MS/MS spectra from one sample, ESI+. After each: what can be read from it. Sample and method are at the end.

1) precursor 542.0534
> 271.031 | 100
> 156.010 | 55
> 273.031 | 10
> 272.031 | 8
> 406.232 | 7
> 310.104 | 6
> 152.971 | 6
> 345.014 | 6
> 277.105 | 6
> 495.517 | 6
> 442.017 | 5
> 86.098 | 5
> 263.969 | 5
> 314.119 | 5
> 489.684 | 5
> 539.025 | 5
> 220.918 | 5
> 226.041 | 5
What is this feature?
[M+Na]+ of C16H21N7O7S3: Cefminox, COC1(NC(=O)CSCC(N)C(=O)O)C(=O)N2C(C(=O)O)=C(CSc3nnnn3C)CSC21. Retention 135 s.
Structure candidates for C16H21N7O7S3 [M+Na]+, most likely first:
- Cefminox, COC1(NC(=O)CSCC(N)C(=O)O)C(=O)N2C(C(=O)O)=C(CSc3nnnn3C)CSC21: 1.00
- not listed: 0.00
Assigned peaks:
- 220.918 C3H2NaO6S2+

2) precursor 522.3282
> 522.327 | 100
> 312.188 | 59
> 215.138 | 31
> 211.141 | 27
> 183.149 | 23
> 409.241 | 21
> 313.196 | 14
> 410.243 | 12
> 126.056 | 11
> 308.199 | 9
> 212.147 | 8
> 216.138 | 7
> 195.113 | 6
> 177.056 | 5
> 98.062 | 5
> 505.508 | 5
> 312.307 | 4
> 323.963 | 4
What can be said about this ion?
Ion C26H44N5O6+, likely [M+H]+ of C26H43N5O6; structure open. Retention 149 s.
Structure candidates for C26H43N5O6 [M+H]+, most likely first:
- CCC(C)C(N)C(=O)N1CCCC1C(=O)N1CCCC1C(=O)N1CCCC1C(=O)NC(C(=O)O)C(C)C (in silico): 0.08
- CC(C)CC(N)C(=O)N1CCCC1C(=O)N1CCCC1C(=O)N1CCCC1C(=O)NC(C(=O)O)C(C)C (in silico): 0.08
- not listed: 0.84
Assigned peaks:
- 522.327 C26H44N5O6+ precursor
- 312.188 C10H26N5O6+
- 308.199 C16H26N3O3+
- 216.138 C14H18NO+
- 215.138 C10H19N2O3+
- 211.141 C6H19N4O4+
- 195.113 C10H15N2O2+
- 183.149 C10H19N2O+
- 126.056 C6H8NO2+

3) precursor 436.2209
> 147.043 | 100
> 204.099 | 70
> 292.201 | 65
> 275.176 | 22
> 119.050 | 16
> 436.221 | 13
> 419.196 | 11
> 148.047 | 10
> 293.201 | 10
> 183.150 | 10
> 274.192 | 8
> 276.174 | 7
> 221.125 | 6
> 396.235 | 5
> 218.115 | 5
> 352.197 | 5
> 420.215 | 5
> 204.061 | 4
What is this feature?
The ion is C25H30N3O4+. Retention 169 s.
Assigned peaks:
- 436.221 C25H30N3O4+ precursor
- 419.196 C25H27N2O4+
- 276.174 C20H22N+
- 275.176 C16H23N2O2+
- 274.192 C16H24N3O+
- 218.115 C8H16N3O4+
- 204.099 C7H14N3O4+
- 183.150 C10H19N2O+
- 119.050 C8H7O+

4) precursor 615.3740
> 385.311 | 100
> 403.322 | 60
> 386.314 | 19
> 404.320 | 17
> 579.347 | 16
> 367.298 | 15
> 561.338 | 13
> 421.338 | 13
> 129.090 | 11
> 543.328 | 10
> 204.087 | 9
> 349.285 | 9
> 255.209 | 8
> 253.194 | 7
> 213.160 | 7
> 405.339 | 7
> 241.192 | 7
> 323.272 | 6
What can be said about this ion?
Ion C32H55O11+, likely [M+H]+ of C32H54O11; structure open. Retention 246 s.
Assigned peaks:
- 561.338 C32H49O8+
- 543.328 C32H47O7+
- 405.339 C26H45O3+
- 403.322 C26H43O3+
- 385.311 C26H41O2+
- 323.272 C24H35+
- 255.209 C19H27+
- 253.194 C19H25+
- 129.090 C7H13O2+

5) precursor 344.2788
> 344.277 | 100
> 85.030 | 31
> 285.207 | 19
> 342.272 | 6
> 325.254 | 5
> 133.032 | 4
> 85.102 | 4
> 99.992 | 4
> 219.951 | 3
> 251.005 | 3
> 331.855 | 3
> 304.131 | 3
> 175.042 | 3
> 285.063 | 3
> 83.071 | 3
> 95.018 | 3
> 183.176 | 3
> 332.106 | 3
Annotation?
The ion is C19H38NO4+. Retention 296 s.
Assigned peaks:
- 344.277 C19H38NO4+ precursor
- 285.207 C16H29O4+
- 183.176 C12H23O+
- 85.102 C6H13+
- 85.030 C4H5O2+

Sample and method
Organism or sample type: Homo sapiens
Mass spectrometer: impact
Run details: clinical group: healthy; extract: ethanol-water (9:1); material: feces; method: C18 reverse phase, ESI positive, Maxis Impact HD; time: day 6
Data set: Malawi Legume Study
Tags: Stool, metabolomics
MassIVE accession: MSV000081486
